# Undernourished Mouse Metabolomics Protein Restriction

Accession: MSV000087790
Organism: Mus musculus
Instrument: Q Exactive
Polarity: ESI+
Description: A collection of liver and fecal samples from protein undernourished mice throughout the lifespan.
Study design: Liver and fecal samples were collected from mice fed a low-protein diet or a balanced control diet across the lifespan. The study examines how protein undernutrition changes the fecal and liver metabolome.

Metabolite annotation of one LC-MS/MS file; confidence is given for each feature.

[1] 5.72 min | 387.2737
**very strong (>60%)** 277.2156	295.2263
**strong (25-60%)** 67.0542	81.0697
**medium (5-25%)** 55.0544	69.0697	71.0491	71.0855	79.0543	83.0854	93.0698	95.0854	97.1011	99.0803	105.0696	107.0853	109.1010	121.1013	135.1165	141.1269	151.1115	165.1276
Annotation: The ion is C21H39O6+. Estimated probability 0.94.
Annotated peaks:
- 55.0544: C4H7+
- 67.0542: C5H7+
- 69.0697: C5H9+
- 71.0491: C4H7O+
- 71.0855: C5H11+
- 79.0543: C6H7+
- 81.0697: C6H9+
- 83.0854: C6H11+
- 93.0698: C7H9+
- 95.0854: C7H11+
- 97.1011: C7H13+
- 99.0803: C6H11O+
- 105.0696: C8H9+
- 107.0853: C8H11+
- 109.1010: C8H13+
- 121.1013: C9H13+
- 135.1165: C10H15+
- 141.1269: C9H17O+
- 151.1115: C10H15O+
- 165.1276: C11H17O+
- 277.2156: C18H29O2+
- 295.2263: C18H31O3+

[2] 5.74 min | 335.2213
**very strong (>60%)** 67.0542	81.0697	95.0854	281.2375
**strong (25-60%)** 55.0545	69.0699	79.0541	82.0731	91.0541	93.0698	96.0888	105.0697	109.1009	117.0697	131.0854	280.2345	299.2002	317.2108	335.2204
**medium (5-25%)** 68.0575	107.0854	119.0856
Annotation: The ion is C20H31O4+. Estimated probability 1.00.
Annotated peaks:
- 55.0545: C4H7+
- 67.0542: C5H7+
- 69.0699: C5H9+
- 79.0541: C6H7+
- 81.0697: C6H9+
- 91.0541: C7H7+
- 93.0698: C7H9+
- 95.0854: C7H11+
- 105.0697: C8H9+
- 107.0854: C8H11+
- 109.1009: C8H13+
- 117.0697: C9H9+
- 119.0856: C9H11+
- 131.0854: C10H11+
- 299.2002: C20H27O2+
- 317.2108: C20H29O3+
- 335.2204: C20H31O4+ precursor

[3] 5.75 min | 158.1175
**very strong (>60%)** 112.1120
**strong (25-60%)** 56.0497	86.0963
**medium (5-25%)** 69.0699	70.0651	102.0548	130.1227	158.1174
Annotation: Likely formula C8H15NO2 ([M+H]+, ion C8H16NO2+). Estimated probability 0.87.
Annotated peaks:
- 56.0497: C3H6N+
- 69.0699: C5H9+
- 70.0651: C4H8N+
- 86.0963: C5H12N+
- 102.0548: C4H8NO2+
- 112.1120: C7H14N+
- 130.1227: C7H16NO+
- 158.1174: C8H16NO2+ precursor
Chance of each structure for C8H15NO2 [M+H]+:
- 2-(ethenylamino)-4-methylpentanoic acid, C=CNC(CC(C)C)C(=O)O, p=0.13
- 2-methyl-4-(2-methylpropyl)-1,3-oxazolidin-5-one, CC(C)CC1NC(C)OC1=O, p=0.04
- not listed, p=0.83
